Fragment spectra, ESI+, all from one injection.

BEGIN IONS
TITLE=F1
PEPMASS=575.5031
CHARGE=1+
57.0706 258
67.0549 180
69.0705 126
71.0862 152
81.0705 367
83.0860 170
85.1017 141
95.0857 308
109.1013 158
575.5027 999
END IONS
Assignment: C37H67O4+; most likely C37H68O5 as [M+H-H2O]+. No structure assigned. Likely class: Glycerolipids. Observed at 423 s.
Peak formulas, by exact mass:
  57.0706 C4H9+
  67.0549 C5H7+
  69.0705 C5H9+
  71.0862 C5H11+
  81.0705 C6H9+
  83.0860 C6H11+
  85.1017 C6H13+
  95.0857 C7H11+
  109.1013 C8H13+
  575.5027 C37H67O4+ (precursor)

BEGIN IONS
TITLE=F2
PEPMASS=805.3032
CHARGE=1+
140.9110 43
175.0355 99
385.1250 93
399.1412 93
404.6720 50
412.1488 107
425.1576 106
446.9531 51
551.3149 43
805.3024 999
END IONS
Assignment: Unassigned. Observed at 321 s.

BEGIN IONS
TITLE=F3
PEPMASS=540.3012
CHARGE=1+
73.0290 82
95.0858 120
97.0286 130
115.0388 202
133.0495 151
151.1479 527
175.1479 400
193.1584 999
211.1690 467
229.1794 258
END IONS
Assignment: C24H46NO12+; most likely C24H42O12 as [M+NH4]+. No structure assigned. Observed at 318 s.
Peak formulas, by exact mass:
  73.0290 C3H5O2+
  95.0858 C7H11+
  97.0286 C5H5O2+
  115.0388 C5H7O3+
  133.0495 C5H9O4+
  151.1479 C11H19+
  175.1479 C13H19+
  193.1584 C13H21O+
  211.1690 C13H23O2+
  229.1794 C13H25O3+

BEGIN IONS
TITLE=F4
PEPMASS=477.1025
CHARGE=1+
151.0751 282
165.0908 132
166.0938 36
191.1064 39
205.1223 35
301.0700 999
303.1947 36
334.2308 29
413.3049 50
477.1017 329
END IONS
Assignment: C22H21O12+; most likely C22H20O12 as [M+H]+. No structure assigned. Observed at 352 s.
Peak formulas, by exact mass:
  151.0751 C9H11O2+
  165.0908 C10H13O2+
  301.0700 C16H13O6+ (C6H8O6 lost)
  477.1017 C22H21O12+ (precursor)

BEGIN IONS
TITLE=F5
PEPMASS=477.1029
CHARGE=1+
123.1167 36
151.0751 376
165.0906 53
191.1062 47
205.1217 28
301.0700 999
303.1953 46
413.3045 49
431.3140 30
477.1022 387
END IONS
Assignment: C22H21O12+; most likely C22H20O12 as [M+H]+. No structure assigned. Observed at 354 s.
Peak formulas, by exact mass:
  151.0751 C9H11O2+
  165.0906 C10H13O2+
  191.1062 C12H15O2+
  301.0700 C16H13O6+ (C6H8O6 lost)
  477.1022 C22H21O12+ (precursor)

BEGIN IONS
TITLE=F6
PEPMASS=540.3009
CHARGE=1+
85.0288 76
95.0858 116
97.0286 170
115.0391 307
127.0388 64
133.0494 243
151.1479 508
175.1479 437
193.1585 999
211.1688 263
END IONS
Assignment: C24H46NO12+; most likely C24H42O12 as [M+NH4]+. No structure assigned. Observed at 315 s.
Peak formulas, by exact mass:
  85.0288 C4H5O2+
  95.0858 C7H11+
  97.0286 C5H5O2+
  115.0391 C5H7O3+
  127.0388 C6H7O3+
  133.0494 C5H9O4+
  151.1479 C11H19+
  175.1479 C13H19+
  193.1585 C13H21O+
  211.1688 C13H23O2+

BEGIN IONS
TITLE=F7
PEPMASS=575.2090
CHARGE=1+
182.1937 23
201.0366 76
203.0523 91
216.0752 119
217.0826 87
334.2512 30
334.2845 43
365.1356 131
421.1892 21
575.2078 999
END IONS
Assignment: C27H36NaO12+; most likely C27H36O12 as [M+Na]+. No structure assigned. Observed at 344 s.
Peak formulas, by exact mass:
  201.0366 C6H10NaO6+
  203.0523 C6H12NaO6+
  216.0752 C11H13NaO3+•
  217.0826 C11H14NaO3+
  334.2512 C21H34O3+•
  365.1356 C20H22NaO5+
  575.2078 C27H36NaO12+ (precursor)
Candidates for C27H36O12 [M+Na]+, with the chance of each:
  C=CCc1cc(OC)c(OC(CO)C(OC2OC(CO)C(O)C(O)C2O)c2ccc(O)c(OC)c2)c(OC)c1 (in silico) (0.13)
  COCC=Cc1ccc(OC(CO)C(OC2OC(CO)C(O)C(O)C2O)c2ccc(O)c(OC)c2)c(OC)c1 (in silico) (0.08)
  none of these (0.79)

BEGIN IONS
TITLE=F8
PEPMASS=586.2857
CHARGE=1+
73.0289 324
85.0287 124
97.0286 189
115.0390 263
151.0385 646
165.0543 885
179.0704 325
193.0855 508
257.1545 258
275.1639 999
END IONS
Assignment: C28H44NO12+; most likely C28H40O12 as [M+NH4]+. No structure assigned. Observed at 355 s.
Peak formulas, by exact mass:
  73.0289 C3H5O2+
  85.0287 C4H5O2+
  97.0286 C5H5O2+
  115.0390 C5H7O3+
  151.0385 C8H7O3+
  165.0543 C9H9O3+
  179.0704 C10H11O3+
  193.0855 C11H13O3+
  257.1545 C17H21O2+
  275.1639 C17H23O3+

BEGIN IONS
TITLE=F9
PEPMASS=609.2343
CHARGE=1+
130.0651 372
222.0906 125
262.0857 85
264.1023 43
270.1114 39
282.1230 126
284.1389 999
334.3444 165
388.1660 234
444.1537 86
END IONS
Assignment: Not annotated. Observed at 376 s.

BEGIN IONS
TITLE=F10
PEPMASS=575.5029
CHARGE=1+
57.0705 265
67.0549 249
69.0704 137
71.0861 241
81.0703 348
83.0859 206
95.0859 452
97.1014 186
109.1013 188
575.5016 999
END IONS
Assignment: C37H67O4+; most likely C37H68O5 as [M+H-H2O]+. No structure assigned. Likely class: Glycerolipids. Observed at 429 s.
Peak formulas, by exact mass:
  57.0705 C4H9+
  67.0549 C5H7+
  69.0704 C5H9+
  71.0861 C5H11+
  81.0703 C6H9+
  83.0859 C6H11+
  95.0859 C7H11+
  97.1014 C7H13+
  109.1013 C8H13+
  575.5016 C37H67O4+ (precursor)

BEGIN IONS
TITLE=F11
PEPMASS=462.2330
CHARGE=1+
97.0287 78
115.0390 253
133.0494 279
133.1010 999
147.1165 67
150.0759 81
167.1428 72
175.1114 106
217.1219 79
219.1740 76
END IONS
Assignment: C21H36NO10+; most likely C21H32O10 as [M+NH4]+. No structure assigned. Observed at 311 s.
Peak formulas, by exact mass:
  97.0287 C5H5O2+
  115.0390 C5H7O3+
  133.0494 C5H9O4+
  133.1010 C10H13+
  147.1165 C11H15+
  150.0759 C5H12NO4+
  167.1428 C11H19O+
  175.1114 C12H15O+
  217.1219 C14H17O2+
  219.1740 C15H23O+
Candidates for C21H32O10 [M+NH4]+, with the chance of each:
  CC(C)c1ccc(COC2OC(COC3OCC(O)(CO)C3O)C(O)C(O)C2O)cc1 (in silico) (0.13)
  CC(C)c1ccc(COC2OC(COC3OCC(O)C(O)C3O)C(O)C(O)C2O)cc1 (0.09)
  none of these (0.78)

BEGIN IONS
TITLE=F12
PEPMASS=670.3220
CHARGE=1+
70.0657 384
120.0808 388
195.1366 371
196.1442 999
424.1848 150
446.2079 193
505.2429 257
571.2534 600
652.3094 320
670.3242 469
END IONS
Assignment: C37H44N5O7+; most likely C37H43N5O7 as [M+H]+. No structure assigned. Likely class: Carboxylic acids and derivatives. Observed at 306 s.
Peak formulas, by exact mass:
  70.0657 C4H8N+
  120.0808 C8H10N+
  195.1366 C10H17N3O+•
  196.1442 C10H18N3O+
  424.1848 C23H26N3O5+
  446.2079 C26H28N3O4+
  505.2429 C28H33N4O5+ (C9H11NO2 lost)
  571.2534 C32H35N4O6+ (C5H9NO lost)
  652.3094 C37H42N5O6+ (H2O lost)
  670.3242 C37H44N5O7+ (precursor)

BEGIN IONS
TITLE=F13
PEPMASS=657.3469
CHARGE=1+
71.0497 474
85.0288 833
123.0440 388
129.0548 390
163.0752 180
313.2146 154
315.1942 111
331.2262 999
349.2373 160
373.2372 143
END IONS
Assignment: C33H53O13+; most likely C33H52O13 as [M+H]+. No structure assigned. Observed at 307 s.
Peak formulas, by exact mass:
  71.0497 C4H7O+
  85.0288 C4H5O2+
  123.0440 C7H7O2+
  129.0548 C6H9O3+
  163.0752 C10H11O2+
  313.2146 C21H29O2+
  315.1942 C20H27O3+
  331.2262 C21H31O3+
  349.2373 C21H33O4+
  373.2372 C23H33O4+

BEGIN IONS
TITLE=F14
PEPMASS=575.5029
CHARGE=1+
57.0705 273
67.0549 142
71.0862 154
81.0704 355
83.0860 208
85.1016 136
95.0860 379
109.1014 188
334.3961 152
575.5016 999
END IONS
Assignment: C37H67O4+; most likely C37H68O5 as [M+H-H2O]+. No structure assigned. Likely class: Glycerolipids. Observed at 427 s.
Peak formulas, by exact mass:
  57.0705 C4H9+
  67.0549 C5H7+
  71.0862 C5H11+
  81.0704 C6H9+
  83.0860 C6H11+
  85.1016 C6H13+
  95.0860 C7H11+
  109.1014 C8H13+
  575.5016 C37H67O4+ (precursor)

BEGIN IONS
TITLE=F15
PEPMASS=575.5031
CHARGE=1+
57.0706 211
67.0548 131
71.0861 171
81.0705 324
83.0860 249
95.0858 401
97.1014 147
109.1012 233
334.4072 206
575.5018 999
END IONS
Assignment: C37H67O4+; most likely C37H68O5 as [M+H-H2O]+. No structure assigned. Likely class: Glycerolipids. Observed at 425 s.
Peak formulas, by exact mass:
  57.0706 C4H9+
  67.0548 C5H7+
  71.0861 C5H11+
  81.0705 C6H9+
  83.0860 C6H11+
  95.0858 C7H11+
  97.1014 C7H13+
  109.1012 C8H13+
  575.5018 C37H67O4+ (precursor)

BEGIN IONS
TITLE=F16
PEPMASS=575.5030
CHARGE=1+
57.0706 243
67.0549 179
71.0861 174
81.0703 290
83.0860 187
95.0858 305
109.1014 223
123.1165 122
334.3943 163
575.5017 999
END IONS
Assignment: C37H67O4+; most likely C37H68O5 as [M+H-H2O]+. No structure assigned. Likely class: Glycerolipids. Observed at 425 s.
Peak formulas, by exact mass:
  57.0706 C4H9+
  67.0549 C5H7+
  71.0861 C5H11+
  81.0703 C6H9+
  83.0860 C6H11+
  95.0858 C7H11+
  109.1014 C8H13+
  123.1165 C9H15+
  575.5017 C37H67O4+ (precursor)

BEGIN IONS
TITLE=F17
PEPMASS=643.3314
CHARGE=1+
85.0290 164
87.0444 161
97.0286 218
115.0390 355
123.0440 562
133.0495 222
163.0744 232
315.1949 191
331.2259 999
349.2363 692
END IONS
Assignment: C32H51O13+; most likely C32H50O13 as [M+H]+. No structure assigned. Observed at 306 s.
Peak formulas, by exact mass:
  85.0290 C4H5O2+
  87.0444 C4H7O2+
  97.0286 C5H5O2+
  115.0390 C5H7O3+
  123.0440 C7H7O2+
  133.0495 C5H9O4+
  163.0744 C10H11O2+
  315.1949 C20H27O3+
  331.2259 C21H31O3+
  349.2363 C21H33O4+

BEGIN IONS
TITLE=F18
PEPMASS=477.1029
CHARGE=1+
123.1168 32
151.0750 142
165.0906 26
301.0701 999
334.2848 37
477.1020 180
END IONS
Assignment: C22H21O12+; most likely C22H20O12 as [M+H]+. No structure assigned. Observed at 356 s.
Peak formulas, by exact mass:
  151.0750 C9H11O2+
  301.0701 C16H13O6+ (C6H8O6 lost)
  477.1020 C22H21O12+ (precursor)

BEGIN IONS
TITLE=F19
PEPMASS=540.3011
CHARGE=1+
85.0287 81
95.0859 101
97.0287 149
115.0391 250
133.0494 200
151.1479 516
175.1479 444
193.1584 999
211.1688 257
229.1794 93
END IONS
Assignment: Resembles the [M+NH4]+ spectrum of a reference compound (CC(C=CC1(O)C(C)CC(=O)CC1(C)C)OC1OC(COC2OCC(O)C(O)C2O)C(O)C(O)C1O, m/z 538.2858); the precursor differs by +H2. So [M+NH4]+ of C24H42O12. The scaffold is a hypothesis. Observed at 316 s.
Peak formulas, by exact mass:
  85.0287 C4H5O2+
  95.0859 C7H11+
  97.0287 C5H5O2+
  115.0391 C5H7O3+
  133.0494 C5H9O4+
  151.1479 C11H19+
  175.1479 C13H19+
  193.1584 C13H21O+
  211.1688 C13H23O2+

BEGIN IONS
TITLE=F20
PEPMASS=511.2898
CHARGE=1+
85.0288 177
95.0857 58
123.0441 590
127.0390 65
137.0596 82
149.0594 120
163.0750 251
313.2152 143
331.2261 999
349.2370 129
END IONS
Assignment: The ion is C27H43O9+. Observed at 319 s.
Peak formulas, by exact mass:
  85.0288 C4H5O2+
  95.0857 C7H11+
  123.0441 C7H7O2+
  127.0390 C6H7O3+
  137.0596 C8H9O2+
  149.0594 C9H9O2+
  163.0750 C10H11O2+
  313.2152 C21H29O2+ (C6H14O7 lost)
  331.2261 C21H31O3+ (C6H12O6 lost)
  349.2370 C21H33O4+ (C6H10O5 lost)

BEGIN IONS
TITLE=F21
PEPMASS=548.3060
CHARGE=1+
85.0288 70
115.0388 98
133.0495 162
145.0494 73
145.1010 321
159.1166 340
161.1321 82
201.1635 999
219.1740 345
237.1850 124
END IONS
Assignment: C26H46NO11+; most likely C26H42O11 as [M+NH4]+. No structure assigned. Likely class: Prenol lipids. Observed at 324 s.
Peak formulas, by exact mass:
  85.0288 C4H5O2+
  115.0388 C5H7O3+
  133.0495 C5H9O4+
  145.0494 C6H9O4+
  145.1010 C11H13+
  159.1166 C12H15+
  161.1321 C12H17+
  201.1635 C15H21+
  219.1740 C15H23O+
  237.1850 C15H25O2+

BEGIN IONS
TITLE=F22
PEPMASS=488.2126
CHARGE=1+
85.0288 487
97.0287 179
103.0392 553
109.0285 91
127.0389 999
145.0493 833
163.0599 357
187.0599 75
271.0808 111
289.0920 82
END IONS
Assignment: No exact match. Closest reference: 2-(hydroxymethyl)-6-[[3,4,5-trihydroxy-6-(4-prop-2-enylphenoxy)oxan-2-yl]methoxy]oxane-3,4,5-triol, C=CCc1ccc(OC2OC(COC3OC(CO)C(O)C(O)C3O)C(O)C(O)C2O)cc1 ([M+NH4]+ 476.2126), shifted by +12.0000 (+C). Formula C22H30O11, [M+NH4]+. The formula is firmer than the structure. Observed at 325 s.
Peak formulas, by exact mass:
  85.0288 C4H5O2+
  97.0287 C5H5O2+
  103.0392 C4H7O3+
  109.0285 C6H5O2+
  127.0389 C6H7O3+
  145.0493 C6H9O4+
  163.0599 C6H11O5+
  271.0808 C12H15O7+
  289.0920 C12H17O8+ (C10H17NO3 lost)

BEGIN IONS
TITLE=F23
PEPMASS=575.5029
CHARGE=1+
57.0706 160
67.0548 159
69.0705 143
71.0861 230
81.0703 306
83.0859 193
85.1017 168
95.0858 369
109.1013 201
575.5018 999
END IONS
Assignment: C37H67O4+; most likely C37H68O5 as [M+H-H2O]+. No structure assigned. Likely class: Glycerolipids. Observed at 428 s.
Peak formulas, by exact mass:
  57.0706 C4H9+
  67.0548 C5H7+
  69.0705 C5H9+
  71.0861 C5H11+
  81.0703 C6H9+
  83.0859 C6H11+
  85.1017 C6H13+
  95.0858 C7H11+
  109.1013 C8H13+
  575.5018 C37H67O4+ (precursor)

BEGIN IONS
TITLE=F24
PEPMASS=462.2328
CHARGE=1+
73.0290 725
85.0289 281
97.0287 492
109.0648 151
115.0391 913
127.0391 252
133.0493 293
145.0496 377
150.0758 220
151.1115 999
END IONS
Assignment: The ion is C21H36NO10+. Observed at 315 s.
Peak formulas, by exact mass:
  73.0290 C3H5O2+
  85.0289 C4H5O2+
  97.0287 C5H5O2+
  109.0648 C7H9O+
  115.0391 C5H7O3+
  127.0391 C6H7O3+
  133.0493 C5H9O4+
  145.0496 C6H9O4+
  150.0758 C5H12NO4+
  151.1115 C10H15O+

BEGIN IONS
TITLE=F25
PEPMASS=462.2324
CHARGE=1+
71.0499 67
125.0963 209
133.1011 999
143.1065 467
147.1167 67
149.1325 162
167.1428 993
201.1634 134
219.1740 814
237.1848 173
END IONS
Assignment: C21H36NO10+; most likely C21H32O10 as [M+NH4]+. No structure assigned. Observed at 308 s.
Peak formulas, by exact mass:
  71.0499 C4H7O+
  125.0963 C8H13O+
  133.1011 C10H13+
  143.1065 C8H15O2+
  147.1167 C11H15+
  149.1325 C11H17+
  167.1428 C11H19O+
  201.1634 C15H21+
  219.1740 C15H23O+
  237.1848 C15H25O2+
Candidates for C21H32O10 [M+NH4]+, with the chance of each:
  CC(C)c1ccc(COC2OC(COC3OCC(O)(CO)C3O)C(O)C(O)C2O)cc1 (in silico) (0.13)
  CC(C)c1ccc(COC2OC(COC3OCC(O)C(O)C3O)C(O)C(O)C2O)cc1 (0.09)
  none of these (0.78)

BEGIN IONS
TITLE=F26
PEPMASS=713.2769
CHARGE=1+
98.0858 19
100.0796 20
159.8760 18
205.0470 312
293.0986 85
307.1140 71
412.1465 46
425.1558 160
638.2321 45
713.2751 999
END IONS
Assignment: C35H46NaO14+; most likely C35H46O14 as [M+Na]+. No structure assigned. Observed at 309 s.
Peak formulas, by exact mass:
  205.0470 C9H10NaO4+
  293.0986 C13H18NaO6+
  307.1140 C14H20NaO6+
  425.1558 C22H26NaO7+
  713.2751 C35H46NaO14+ (precursor)

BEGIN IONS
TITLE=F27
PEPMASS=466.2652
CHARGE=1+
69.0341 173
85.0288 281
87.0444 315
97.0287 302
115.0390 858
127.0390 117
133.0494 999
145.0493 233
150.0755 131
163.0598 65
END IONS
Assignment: C21H40NO10+; most likely C21H36O10 as [M+NH4]+. No structure assigned. Likely class: Prenol lipids. Observed at 352 s.
Peak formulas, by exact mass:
  69.0341 C4H5O+
  85.0288 C4H5O2+
  87.0444 C4H7O2+
  97.0287 C5H5O2+
  115.0390 C5H7O3+
  127.0390 C6H7O3+
  133.0494 C5H9O4+
  145.0493 C6H9O4+
  150.0755 C5H12NO4+
  163.0598 C6H11O5+

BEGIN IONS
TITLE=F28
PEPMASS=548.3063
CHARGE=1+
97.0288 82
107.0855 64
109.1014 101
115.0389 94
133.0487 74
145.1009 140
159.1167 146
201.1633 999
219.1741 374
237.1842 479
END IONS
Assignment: C26H46NO11+; most likely C26H42O11 as [M+NH4]+. No structure assigned. Likely class: Prenol lipids. Observed at 319 s.
Peak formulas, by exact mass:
  97.0288 C5H5O2+
  107.0855 C8H11+
  109.1014 C8H13+
  115.0389 C5H7O3+
  133.0487 C5H9O4+
  145.1009 C11H13+
  159.1167 C12H15+
  201.1633 C15H21+
  219.1741 C15H23O+
  237.1842 C15H25O2+

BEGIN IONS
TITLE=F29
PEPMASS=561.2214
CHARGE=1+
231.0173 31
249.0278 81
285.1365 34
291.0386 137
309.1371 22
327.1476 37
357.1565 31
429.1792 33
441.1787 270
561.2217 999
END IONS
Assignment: No annotation. Observed at 315 s.

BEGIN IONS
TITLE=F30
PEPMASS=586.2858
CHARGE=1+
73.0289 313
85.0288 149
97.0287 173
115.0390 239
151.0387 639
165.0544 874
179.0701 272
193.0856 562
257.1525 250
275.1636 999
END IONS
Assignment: C28H44NO12+; most likely C28H40O12 as [M+NH4]+. No structure assigned. Observed at 354 s.
Peak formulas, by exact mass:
  73.0289 C3H5O2+
  85.0288 C4H5O2+
  97.0287 C5H5O2+
  115.0390 C5H7O3+
  151.0387 C8H7O3+
  165.0544 C9H9O3+
  179.0701 C10H11O3+
  193.0856 C11H13O3+
  257.1525 C17H21O2+
  275.1636 C17H23O3+

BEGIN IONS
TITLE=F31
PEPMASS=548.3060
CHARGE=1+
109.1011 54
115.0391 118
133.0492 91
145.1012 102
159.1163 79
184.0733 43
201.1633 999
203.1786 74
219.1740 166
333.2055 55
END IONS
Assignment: C26H46NO11+; most likely C26H42O11 as [M+NH4]+. No structure assigned. Likely class: Prenol lipids. Observed at 325 s.
Peak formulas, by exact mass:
  109.1011 C8H13+
  115.0391 C5H7O3+
  133.0492 C5H9O4+
  145.1012 C11H13+
  159.1163 C12H15+
  201.1633 C15H21+
  203.1786 C15H23+
  219.1740 C15H23O+

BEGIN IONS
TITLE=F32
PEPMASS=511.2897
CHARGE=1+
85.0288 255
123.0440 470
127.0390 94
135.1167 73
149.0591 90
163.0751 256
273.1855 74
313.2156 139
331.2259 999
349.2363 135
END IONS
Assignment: The ion is C27H43O9+. Observed at 320 s.
Peak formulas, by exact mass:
  85.0288 C4H5O2+
  123.0440 C7H7O2+
  127.0390 C6H7O3+
  135.1167 C10H15+
  149.0591 C9H9O2+
  163.0751 C10H11O2+
  273.1855 C18H25O2+
  313.2156 C21H29O2+ (C6H14O7 lost)
  331.2259 C21H31O3+ (C6H12O6 lost)
  349.2363 C21H33O4+ (C6H10O5 lost)

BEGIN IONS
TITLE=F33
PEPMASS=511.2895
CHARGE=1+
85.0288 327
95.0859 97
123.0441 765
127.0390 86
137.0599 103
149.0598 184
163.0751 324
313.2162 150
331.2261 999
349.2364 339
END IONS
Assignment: The ion is C27H43O9+. Observed at 318 s.
Peak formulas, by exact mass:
  85.0288 C4H5O2+
  95.0859 C7H11+
  123.0441 C7H7O2+
  127.0390 C6H7O3+
  137.0599 C8H9O2+
  149.0598 C9H9O2+
  163.0751 C10H11O2+
  313.2162 C21H29O2+ (C6H14O7 lost)
  331.2261 C21H31O3+ (C6H12O6 lost)
  349.2364 C21H33O4+ (C6H10O5 lost)

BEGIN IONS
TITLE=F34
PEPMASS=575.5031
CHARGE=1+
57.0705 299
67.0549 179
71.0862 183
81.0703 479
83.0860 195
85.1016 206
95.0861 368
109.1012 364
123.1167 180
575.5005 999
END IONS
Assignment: C37H67O4+; most likely C37H68O5 as [M+H-H2O]+. No structure assigned. Likely class: Glycerolipids. Observed at 422 s.
Peak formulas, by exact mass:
  57.0705 C4H9+
  67.0549 C5H7+
  71.0862 C5H11+
  81.0703 C6H9+
  83.0860 C6H11+
  85.1016 C6H13+
  95.0861 C7H11+
  109.1012 C8H13+
  123.1167 C9H15+
  575.5005 C37H67O4+ (precursor)

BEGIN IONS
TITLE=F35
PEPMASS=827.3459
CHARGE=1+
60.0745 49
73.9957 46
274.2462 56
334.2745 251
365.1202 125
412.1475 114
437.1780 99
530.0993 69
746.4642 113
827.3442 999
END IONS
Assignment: No annotation. Observed at 357 s.

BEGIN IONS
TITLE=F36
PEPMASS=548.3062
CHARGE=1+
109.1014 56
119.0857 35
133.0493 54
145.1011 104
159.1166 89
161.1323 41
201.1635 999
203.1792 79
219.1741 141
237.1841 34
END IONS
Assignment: C26H46NO11+; most likely C26H42O11 as [M+NH4]+. No structure assigned. Likely class: Prenol lipids. Observed at 320 s.
Peak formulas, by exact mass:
  109.1014 C8H13+
  133.0493 C5H9O4+
  145.1011 C11H13+
  159.1166 C12H15+
  161.1323 C12H17+
  201.1635 C15H21+
  203.1792 C15H23+
  219.1741 C15H23O+

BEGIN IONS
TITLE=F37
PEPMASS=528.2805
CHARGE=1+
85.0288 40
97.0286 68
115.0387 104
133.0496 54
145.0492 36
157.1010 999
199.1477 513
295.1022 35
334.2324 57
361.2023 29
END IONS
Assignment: C26H42NO10+; most likely C26H38O10 as [M+NH4]+. No structure assigned. Likely class: Prenol lipids. Observed at 354 s.
Peak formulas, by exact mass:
  97.0286 C5H5O2+
  115.0387 C5H7O3+
  133.0496 C5H9O4+
  157.1010 C12H13+
  199.1477 C15H19+

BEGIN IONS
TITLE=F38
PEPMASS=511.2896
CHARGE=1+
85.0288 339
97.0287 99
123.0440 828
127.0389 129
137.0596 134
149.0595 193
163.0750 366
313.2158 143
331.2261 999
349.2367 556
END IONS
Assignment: The ion is C27H43O9+. Observed at 317 s.
Peak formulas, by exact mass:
  85.0288 C4H5O2+
  97.0287 C5H5O2+
  123.0440 C7H7O2+
  127.0389 C6H7O3+
  137.0596 C8H9O2+
  149.0595 C9H9O2+
  163.0750 C10H11O2+
  313.2158 C21H29O2+ (C6H14O7 lost)
  331.2261 C21H31O3+ (C6H12O6 lost)
  349.2367 C21H33O4+ (C6H10O5 lost)

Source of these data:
Organism: Tilia americana
MS platform: Orbitrap Fusion
Setting: botanical garden, adult live plants
Material: stem
Title: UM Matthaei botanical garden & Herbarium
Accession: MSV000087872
